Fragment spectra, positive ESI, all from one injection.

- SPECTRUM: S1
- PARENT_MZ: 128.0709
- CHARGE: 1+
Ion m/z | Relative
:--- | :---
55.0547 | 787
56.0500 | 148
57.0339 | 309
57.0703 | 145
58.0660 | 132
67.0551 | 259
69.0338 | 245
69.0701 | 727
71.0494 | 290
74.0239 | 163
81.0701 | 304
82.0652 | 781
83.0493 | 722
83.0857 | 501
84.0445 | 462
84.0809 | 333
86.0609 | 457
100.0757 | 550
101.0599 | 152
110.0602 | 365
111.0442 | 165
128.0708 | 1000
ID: Ion formula probably C6H10NO2+. Elutes at 2 s.
Peaks: 55.0547 C4H7+ (C2H3NO2 lost); 56.0500 C3H6N+ (C3H4O2 lost); 57.0339 C3H5O+ (C3H5NO lost); 57.0703 C4H9+ (C2HNO2 lost); 58.0660 C3H8N+ (C3H2O2 lost); 67.0551 C5H7+ (CH3NO2 lost); 69.0338 C4H5O+ (C2H5NO lost); 69.0701 C5H9+ (CHNO2 lost); 71.0494 C4H7O+ (C2H3NO lost); 74.0239 C2H4NO2+ (C4H6 lost); 82.0652 C5H8N+ (CH2O2 lost); 83.0493 C5H7O+ (CH3NO lost); 84.0445 C4H6NO+ (C2H4O lost); 84.0809 C5H10N+ (CO2 lost); 86.0609 C4H8NO+ (C2H2O lost); 100.0757 C5H10NO+ (CO lost); 101.0599 C5H9O2+ (HCN lost); 110.0602 C6H8NO+ (H2O lost); 111.0442 C6H7O2+ (NH3 lost); 128.0708 precursor

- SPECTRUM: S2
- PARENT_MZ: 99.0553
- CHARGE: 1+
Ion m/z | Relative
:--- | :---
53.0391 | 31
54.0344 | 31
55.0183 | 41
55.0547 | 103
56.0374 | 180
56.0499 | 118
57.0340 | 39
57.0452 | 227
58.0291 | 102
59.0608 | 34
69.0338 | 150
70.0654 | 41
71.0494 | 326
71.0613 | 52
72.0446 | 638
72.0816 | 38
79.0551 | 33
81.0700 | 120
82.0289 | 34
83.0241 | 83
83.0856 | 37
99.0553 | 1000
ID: Likely formula C4H6N2O ([M+H]+, ion C4H7N2O+). Elutes at 2 s.
Peaks: 54.0344 C3H4N+ (CH3NO lost); 55.0183 C3H3O+ (CH4N2 lost); 56.0499 C3H6N+ (HNCO lost); 57.0340 C3H5O+ (CH2N2 lost); 57.0452 C2H5N2+ (C2H2O lost); 58.0291 C2H4NO+ (C2H3N lost); 71.0613 C3H7N2+ (CO lost); 72.0446 C3H6NO+ (HCN lost); 82.0289 C4H4NO+ (NH3 lost); 83.0241 C3H3N2O+ (CH4 lost); 99.0553 precursor

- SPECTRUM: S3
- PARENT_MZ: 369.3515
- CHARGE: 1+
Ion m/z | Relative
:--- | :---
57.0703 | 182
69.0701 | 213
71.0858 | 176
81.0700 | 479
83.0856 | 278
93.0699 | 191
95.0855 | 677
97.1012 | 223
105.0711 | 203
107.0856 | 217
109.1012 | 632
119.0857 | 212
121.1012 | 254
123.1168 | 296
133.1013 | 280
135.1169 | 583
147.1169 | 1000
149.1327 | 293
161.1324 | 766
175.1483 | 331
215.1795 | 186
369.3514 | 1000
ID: Composition C27H45+; not identified further. Class: Steroids and steroid derivatives. Elutes at 3 s.
Peaks: 57.0703 C4H9+; 69.0701 C5H9+; 71.0858 C5H11+; 81.0700 C6H9+; 83.0856 C6H11+; 93.0699 C7H9+; 95.0855 C7H11+; 97.1012 C7H13+; 107.0856 C8H11+; 109.1012 C8H13+; 119.0857 C9H11+; 121.1012 C9H13+; 123.1168 C9H15+; 133.1013 C10H13+; 135.1169 C10H15+; 147.1169 C11H15+; 149.1327 C11H17+; 161.1324 C12H17+; 175.1483 C13H19+; 215.1795 C16H23+; 369.3514 precursor

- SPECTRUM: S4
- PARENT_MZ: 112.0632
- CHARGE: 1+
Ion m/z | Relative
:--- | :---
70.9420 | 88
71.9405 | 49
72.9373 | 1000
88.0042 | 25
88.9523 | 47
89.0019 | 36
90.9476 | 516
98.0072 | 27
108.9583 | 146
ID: No confident match or formula. Elutes at 4 s.

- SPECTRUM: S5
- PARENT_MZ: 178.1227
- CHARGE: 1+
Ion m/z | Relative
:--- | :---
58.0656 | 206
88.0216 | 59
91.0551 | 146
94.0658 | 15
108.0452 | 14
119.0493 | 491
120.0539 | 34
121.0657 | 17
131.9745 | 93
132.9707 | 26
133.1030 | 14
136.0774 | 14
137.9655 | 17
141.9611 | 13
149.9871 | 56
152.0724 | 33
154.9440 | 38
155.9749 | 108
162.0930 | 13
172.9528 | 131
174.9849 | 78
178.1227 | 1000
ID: Composition C11H16NO+; not identified further. Elutes at 11 s.
Possible structures for C11H16NO [M]+ (probability): (2-formylphenyl)methyl-trimethylazanium, C[N+](C)(C)Cc1ccccc1C=O 0.30; (3-formylphenyl)methyl-trimethylazanium, C[N+](C)(C)Cc1cccc(C=O)c1 0.27; trimethyl(phenacyl)azanium, C[N+](C)(C)CC(=O)c1ccccc1 0.10; (4-formylphenyl)methyl-trimethylazanium, C[N+](C)(C)Cc1ccc(C=O)cc1 0.08; something else 0.25
Peaks: 58.0656 C3H8N+; 91.0551 C7H7+ (C4H9NO lost); 119.0493 C8H7O+ (C3H9N lost); 178.1227 precursor

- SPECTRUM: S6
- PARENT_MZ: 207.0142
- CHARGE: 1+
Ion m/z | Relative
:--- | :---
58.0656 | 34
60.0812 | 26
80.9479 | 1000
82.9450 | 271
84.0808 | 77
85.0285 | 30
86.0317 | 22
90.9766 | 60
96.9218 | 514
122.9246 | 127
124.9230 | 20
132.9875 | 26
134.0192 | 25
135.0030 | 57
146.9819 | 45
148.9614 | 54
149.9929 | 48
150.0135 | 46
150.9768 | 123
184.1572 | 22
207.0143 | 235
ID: No annotation. Elutes at 20 s.

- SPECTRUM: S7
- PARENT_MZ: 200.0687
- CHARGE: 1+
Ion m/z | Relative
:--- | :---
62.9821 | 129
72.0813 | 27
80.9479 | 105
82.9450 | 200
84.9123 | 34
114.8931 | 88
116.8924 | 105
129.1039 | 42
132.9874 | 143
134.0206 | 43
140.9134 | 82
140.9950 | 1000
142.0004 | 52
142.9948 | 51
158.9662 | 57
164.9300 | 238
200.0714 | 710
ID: No annotation. Elutes at 20 s.

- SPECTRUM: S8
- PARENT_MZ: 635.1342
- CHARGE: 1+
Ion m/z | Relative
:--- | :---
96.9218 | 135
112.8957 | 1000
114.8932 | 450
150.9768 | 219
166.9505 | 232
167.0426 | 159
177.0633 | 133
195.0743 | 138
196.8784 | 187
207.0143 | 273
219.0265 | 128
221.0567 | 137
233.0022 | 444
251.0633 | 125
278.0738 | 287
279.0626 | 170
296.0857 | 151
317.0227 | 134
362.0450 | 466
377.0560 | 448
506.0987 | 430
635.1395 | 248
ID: No annotation. Elutes at 22 s.

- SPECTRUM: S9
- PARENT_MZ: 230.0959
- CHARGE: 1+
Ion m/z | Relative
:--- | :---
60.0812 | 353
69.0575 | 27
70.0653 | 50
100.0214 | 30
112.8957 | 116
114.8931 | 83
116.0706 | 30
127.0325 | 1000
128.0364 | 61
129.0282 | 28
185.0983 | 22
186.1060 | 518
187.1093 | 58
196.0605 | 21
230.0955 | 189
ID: C9H15N3O2S, seen as [M+H]+. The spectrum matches Ergothioneine, C[N+](C)(C)C(Cc1cnc([S-])[nH]1)C(=O)O (MSI level 2). Regioisomers cannot be ruled out by MS2. (Carboxylic acids and derivatives). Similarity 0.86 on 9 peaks. Elutes at 22 s.
Peaks: 60.0812 C3H10N+ protonated trimethylamine; 100.0214 C4H6NS+; 127.0325 C5H7N2S+; 186.1060 C8H16N3S+ (CO2 lost); 230.0955 precursor

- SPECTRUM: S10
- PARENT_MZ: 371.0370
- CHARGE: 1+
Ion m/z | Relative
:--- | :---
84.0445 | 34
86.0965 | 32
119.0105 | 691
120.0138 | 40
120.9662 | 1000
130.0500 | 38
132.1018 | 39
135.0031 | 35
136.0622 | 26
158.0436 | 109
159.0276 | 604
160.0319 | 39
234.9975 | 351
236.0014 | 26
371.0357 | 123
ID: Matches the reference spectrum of Inosine-5'-monophosphate. Formula C10H13N4O8P, ion [M+Na]+, structure O=P(O)(O)OCC1OC(n2cnc3c(O)ncnc32)C(O)C1O. Stereochemistry is not determined. Belongs to Purine nucleotides. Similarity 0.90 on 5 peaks. Elutes at 25 s.
Peaks: 119.0105 C5H4NaO2+; 159.0276 C5H4N4NaO+; 371.0357 precursor

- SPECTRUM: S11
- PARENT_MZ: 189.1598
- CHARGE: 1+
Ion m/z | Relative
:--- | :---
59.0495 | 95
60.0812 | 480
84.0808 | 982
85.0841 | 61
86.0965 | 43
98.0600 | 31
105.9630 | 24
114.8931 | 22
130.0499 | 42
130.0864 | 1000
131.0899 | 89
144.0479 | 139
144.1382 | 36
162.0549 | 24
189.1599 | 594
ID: C9H20N2O2, seen as [M+H]+. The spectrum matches Nepsilon,nepsilon,nepsilon-trimethyllysine, C[N+](C)(C)CCCCC(N)C(=O)[O-] (MSI level 2). Compound class: Organic acids and derivatives / Carboxylic acids and derivatives. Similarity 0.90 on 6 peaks. Elutes at 28 s.
Peaks: 60.0812 C3H10N+ protonated trimethylamine; 84.0808 C5H10N+; 86.0965 C5H12N+; 130.0864 C6H12NO2+ (C3H9N lost); 144.1382 C8H18NO+ (CH3NO lost); 189.1599 precursor

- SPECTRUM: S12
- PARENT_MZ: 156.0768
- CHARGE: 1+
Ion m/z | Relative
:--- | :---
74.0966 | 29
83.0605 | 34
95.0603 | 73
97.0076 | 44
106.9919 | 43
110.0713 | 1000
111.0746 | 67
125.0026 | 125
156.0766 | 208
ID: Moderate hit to histidine, NC(Cc1c[nH]cn1)C(=O)O; C6H9N3O2 as [M+H]+. The formula is firmer than the structure. Belongs to Organic acids and derivatives / Carboxylic acids and derivatives. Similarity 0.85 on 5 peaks. Elutes at 30 s.
Peaks: 83.0605 C4H7N2+ (C2H3NO2 lost); 95.0603 C5H7N2+ (CH3NO2 lost); 110.0713 C5H8N3+ (CH2O2 lost); 156.0766 precursor

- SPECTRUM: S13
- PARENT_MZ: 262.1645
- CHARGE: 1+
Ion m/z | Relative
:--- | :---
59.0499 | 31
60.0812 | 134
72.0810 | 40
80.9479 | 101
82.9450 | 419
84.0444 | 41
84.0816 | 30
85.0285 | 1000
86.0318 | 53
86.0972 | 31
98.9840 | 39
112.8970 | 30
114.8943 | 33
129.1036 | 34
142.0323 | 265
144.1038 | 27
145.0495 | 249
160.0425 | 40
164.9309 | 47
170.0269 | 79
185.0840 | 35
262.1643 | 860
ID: [M+H]+ of CAR 5:0;O, C12H23NO5 (rule-based lipid annotation). Only the carbons, unsaturation and extra oxygens of the chain are known. Elutes at 32 s.
Peaks: 60.0812 C3H10N+; 72.0810 C4H10N+; 84.0444 C4H6NO+; 85.0285 C4H5O2+; 145.0495 C6H9O4+; 262.1643 precursor

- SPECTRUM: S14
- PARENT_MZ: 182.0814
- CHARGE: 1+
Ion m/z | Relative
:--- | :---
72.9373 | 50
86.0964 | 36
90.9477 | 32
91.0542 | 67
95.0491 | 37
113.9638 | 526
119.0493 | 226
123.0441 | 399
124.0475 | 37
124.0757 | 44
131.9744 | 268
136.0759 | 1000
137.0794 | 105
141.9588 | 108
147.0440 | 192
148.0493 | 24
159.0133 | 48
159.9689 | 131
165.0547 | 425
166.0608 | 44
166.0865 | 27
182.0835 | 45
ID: C9H11NO3, seen as [M+H]+; assigned to Tyrosine, NC(Cc1ccc(O)cc1)C(=O)O. Class: Carboxylic acids and derivatives. Elutes at 33 s.
Possible structures for C9H11NO3 [M+H]+ (probability): Tyrosine, NC(Cc1ccc(O)cc1)C(=O)O 0.93; something else 0.07
Peaks: 91.0542 C7H7+ benzyl/tropylium; 119.0493 C8H7O+ (CH5NO2 lost); 123.0441 C7H7O2+ (C2H5NO lost); 124.0757 C7H10NO+ (C2H2O2 lost); 136.0759 C8H10NO+ tyrosine immonium; 147.0440 C9H7O2+ (H2O + NH3 lost); 165.0547 C9H9O3+ (NH3 lost)

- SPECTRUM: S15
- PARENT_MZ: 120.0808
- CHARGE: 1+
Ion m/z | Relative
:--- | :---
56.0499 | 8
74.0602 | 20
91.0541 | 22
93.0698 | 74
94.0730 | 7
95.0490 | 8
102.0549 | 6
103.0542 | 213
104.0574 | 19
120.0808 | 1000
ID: Composition C8H10N+; not identified further. Elutes at 33 s.
Peaks: 91.0541 C7H7+ (CH3N lost); 93.0698 C7H9+ (HCN lost); 103.0542 C8H7+ (NH3 lost); 120.0808 precursor

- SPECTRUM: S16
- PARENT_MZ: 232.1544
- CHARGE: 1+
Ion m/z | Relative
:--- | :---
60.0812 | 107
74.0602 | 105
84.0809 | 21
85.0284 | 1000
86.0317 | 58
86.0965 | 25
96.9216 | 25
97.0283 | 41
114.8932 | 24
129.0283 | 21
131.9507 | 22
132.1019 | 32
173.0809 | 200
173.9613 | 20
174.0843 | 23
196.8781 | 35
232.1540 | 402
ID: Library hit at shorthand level: CAR 4:0 | C11H21NO4 | [M+H]+. Branching and the place of the chain on the backbone are not determined. Class: acylcarnitine. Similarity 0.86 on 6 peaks. Elutes at 39 s.
Peaks: 60.0812 C3H10N+; 85.0284 C4H5O2+; 173.0809 C8H13O4+ (C3H9N lost); 232.1540 precursor

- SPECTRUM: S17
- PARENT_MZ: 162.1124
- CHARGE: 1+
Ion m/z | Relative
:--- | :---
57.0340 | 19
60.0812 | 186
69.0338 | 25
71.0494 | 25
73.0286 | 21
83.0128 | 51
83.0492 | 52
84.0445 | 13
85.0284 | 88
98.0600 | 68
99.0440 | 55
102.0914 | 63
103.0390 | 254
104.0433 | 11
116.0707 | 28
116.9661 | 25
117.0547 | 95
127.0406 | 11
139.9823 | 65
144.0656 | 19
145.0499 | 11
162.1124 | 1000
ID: Composition C7H16NO3+; not identified further. Elutes at 41 s.
Peaks: 57.0340 C3H5O+; 60.0812 C3H10N+; 69.0338 C4H5O+ (C3H11NO2 lost); 71.0494 C4H7O+ (C3H9NO2 lost); 73.0286 C3H5O2+ (C4H11NO lost); 83.0128 C4H3O2+ (C3H13NO lost); 83.0492 C5H7O+ (C2H9NO2 lost); 84.0445 C4H6NO+ (C3H10O2 lost); 85.0284 C4H5O2+ (C3H11NO lost); 98.0600 C5H8NO+ (C2H8O2 lost); 99.0440 C5H7O2+ (C2H9NO lost); 102.0914 C5H12NO+ (C2H4O2 lost); 103.0390 C4H7O3+ (C3H9N lost); 116.0707 C5H10NO2+ (C2H6O lost); 117.0547 C5H9O3+ (C2H7N lost); 162.1124 precursor

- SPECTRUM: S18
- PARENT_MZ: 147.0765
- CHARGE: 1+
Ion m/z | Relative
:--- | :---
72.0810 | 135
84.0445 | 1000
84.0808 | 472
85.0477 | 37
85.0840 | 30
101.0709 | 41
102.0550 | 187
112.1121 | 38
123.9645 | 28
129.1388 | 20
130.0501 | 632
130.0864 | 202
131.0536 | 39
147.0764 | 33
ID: C5H10N2O3, seen as [M+H]+; assigned to Glutamine, NC(=O)CCC(N)C(=O)O. Class: Carboxylic acids and derivatives. Elutes at 45 s.
Possible structures for C5H10N2O3 [M+H]+ (probability): Glutamine, NC(=O)CCC(N)C(=O)O 0.92; something else 0.08
Peaks: 72.0810 C4H10N+ (CHNO3 lost); 84.0445 C4H6NO+ (CH5NO2 lost); 101.0709 C4H9N2O+ (CH2O2 lost); 102.0550 C4H8NO2+ (CH3NO lost); 130.0501 C5H8NO3+ (NH3 lost); 147.0764 precursor

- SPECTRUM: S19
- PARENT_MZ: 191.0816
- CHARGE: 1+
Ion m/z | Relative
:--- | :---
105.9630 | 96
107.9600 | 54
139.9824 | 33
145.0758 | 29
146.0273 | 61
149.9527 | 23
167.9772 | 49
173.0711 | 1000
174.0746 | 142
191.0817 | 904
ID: Likely formula C10H10N2O2 ([M+H]+, ion C10H11N2O2+). Elutes at 50 s.
Possible structures for C10H10N2O2 [M+H]+ (probability): Procodazole, O=C(O)CCc1nc2ccccc2[nH]1 0.25; 2-[(1S)-1-hydroxyethyl]-1H-quinazolin-4-one, CC(O)c1nc(O)c2ccccc2n1 0.03; something else 0.72
Peaks: 173.0711 C10H9N2O+ (H2O lost); 191.0817 precursor

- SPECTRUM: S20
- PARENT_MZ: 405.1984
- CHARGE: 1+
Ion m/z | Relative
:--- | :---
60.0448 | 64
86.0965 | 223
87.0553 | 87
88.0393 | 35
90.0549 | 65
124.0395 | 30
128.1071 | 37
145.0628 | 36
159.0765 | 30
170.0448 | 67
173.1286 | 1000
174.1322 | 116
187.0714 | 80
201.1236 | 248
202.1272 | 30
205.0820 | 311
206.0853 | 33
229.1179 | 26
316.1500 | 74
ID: Likely formula C16H28N4O8 ([M+H]+, ion C16H29N4O8+). Class: Polypeptides. Elutes at 54 s.
Possible structures for C16H28N4O8 [M+H]+ (probability): CC(C)CC(NC(=O)C(N)CO)C(=O)NC(CC(=O)O)C(=O)NC(C)C(=O)O (in silico) 0.17; something else 0.83
Peaks: 60.0448 C2H6NO+; 86.0965 C5H12N+; 87.0553 C3H7N2O+; 90.0549 C3H8NO2+; 170.0448 C7H8NO4+; 173.1286 C8H17N2O2+; 187.0714 C7H11N2O4+; 201.1236 C9H17N2O3+; 205.0820 C7H13N2O5+; 316.1500 C13H22N3O6+ (C3H7NO2 lost)

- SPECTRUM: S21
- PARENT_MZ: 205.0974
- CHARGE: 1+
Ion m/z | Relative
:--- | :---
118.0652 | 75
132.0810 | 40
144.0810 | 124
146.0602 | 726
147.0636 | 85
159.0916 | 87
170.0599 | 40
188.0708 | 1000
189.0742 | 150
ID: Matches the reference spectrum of Tryptophan. Formula C11H12N2O2, ion [M+H]+, structure c12ccccc1[nH]cc2CC(N)C(=O)O. Could also be O=C(O)CNCc1c[nH]c2ccccc12. (Organoheterocyclic compounds > Indoles and derivatives). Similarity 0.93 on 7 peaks. Elutes at 59 s.
Peaks: 118.0652 C8H8N+ (C3H5NO2 lost); 132.0810 C9H10N+ (C2H3NO2 lost); 144.0810 C10H10N+ (CH3NO2 lost); 146.0602 C9H8NO+ (C2H5NO lost); 159.0916 C10H11N2+ (CH2O2 lost); 170.0599 C11H8NO+ (H2O + NH3 lost); 188.0708 C11H10NO2+ (NH3 lost)

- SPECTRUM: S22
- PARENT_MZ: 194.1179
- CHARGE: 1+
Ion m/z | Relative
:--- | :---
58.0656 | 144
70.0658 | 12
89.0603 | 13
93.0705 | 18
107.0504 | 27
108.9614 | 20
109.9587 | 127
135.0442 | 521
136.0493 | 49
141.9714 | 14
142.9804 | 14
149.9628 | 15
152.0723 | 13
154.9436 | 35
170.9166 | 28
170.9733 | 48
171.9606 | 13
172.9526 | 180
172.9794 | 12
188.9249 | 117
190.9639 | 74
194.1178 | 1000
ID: Composition C11H16NO2+; not identified further. Elutes at 60 s.
Peaks: 58.0656 C3H8N+; 135.0442 C8H7O2+ (C3H9N lost); 194.1178 precursor

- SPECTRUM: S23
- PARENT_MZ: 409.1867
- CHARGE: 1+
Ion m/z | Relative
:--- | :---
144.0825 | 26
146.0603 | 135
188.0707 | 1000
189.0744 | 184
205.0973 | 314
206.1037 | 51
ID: Composition C22H25N4O4+; not identified further. Class: Indoles and derivatives. Elutes at 63 s.
Possible structures for C11H12N2O2 [2M+H]+ (probability): Tryptophan, NC(Cc1c[nH]c2ccccc12)C(=O)O 0.30; something else 0.70
Peaks: 146.0603 C9H8NO+; 188.0707 C11H10NO2+; 205.0973 C11H13N2O2+

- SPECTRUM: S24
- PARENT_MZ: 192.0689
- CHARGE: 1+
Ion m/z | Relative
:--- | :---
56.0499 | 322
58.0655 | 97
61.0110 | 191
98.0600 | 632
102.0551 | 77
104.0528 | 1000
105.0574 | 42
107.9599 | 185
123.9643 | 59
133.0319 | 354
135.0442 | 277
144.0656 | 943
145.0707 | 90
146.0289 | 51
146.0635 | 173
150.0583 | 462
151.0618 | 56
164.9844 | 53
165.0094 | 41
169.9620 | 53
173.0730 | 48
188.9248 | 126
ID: Neutral formula C7H13NO3S ([M+H]+); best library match N-acetyl-dl-methionine, SMILES CSCCC(NC(C)=O)C(=O)O. The isomer CCCC(=O)NC(CS)C(=O)O fits about as well. (Carboxylic acids and derivatives). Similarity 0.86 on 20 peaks. Elutes at 64 s.
Peaks: 56.0499 C3H6N+; 61.0110 C2H5S+; 98.0600 C5H8NO+ (C2H6O2S lost); 102.0551 C4H8NO2+ (C3H6OS lost); 104.0528 C4H10NS+ (C3H4O3 lost); 133.0319 C5H9O2S+ (C2H5NO lost); 144.0656 C6H10NO3+ (CH4S lost); 146.0635 C6H12NOS+ (CH2O2 lost); 150.0583 C5H12NO2S+ (C2H2O lost)

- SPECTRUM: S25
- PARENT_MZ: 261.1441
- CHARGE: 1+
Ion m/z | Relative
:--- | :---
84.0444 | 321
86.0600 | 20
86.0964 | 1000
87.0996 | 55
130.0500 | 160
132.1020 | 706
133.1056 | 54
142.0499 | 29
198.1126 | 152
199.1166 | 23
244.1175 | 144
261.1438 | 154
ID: [M+H]+ of gamma-Glutamylleucine (C11H20N2O5); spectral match. CC(C)CC(NC(=O)CCC(N)C(=O)O)C(=O)O A positional isomer or stereoisomer could give the same spectrum. Compound class: Organic acids and derivatives > Carboxylic acids and derivatives. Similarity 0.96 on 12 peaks. Elutes at 68 s.
Peaks: 84.0444 C4H6NO+; 86.0600 C4H8NO+; 86.0964 C5H12N+; 130.0500 C5H8NO3+; 132.1020 C6H14NO2+; 142.0499 C6H8NO3+; 198.1126 C10H16NO3+ (CH5NO2 lost); 244.1175 C11H18NO5+ (NH3 lost); 261.1438 precursor

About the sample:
Source: Mus musculus
Instrument: Q-Exactive
Preparation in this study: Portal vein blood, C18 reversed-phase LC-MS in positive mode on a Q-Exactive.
Time: 6 weeks
Latitude and longitude as deposited: 32.84 N, 117.26 W
Medium: high-fat diet
Treatment: air (control)
Method: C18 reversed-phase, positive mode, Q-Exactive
Genotype: LDLR knockout
Material: portal vein blood
Data set: Mouse Blood Metabolites
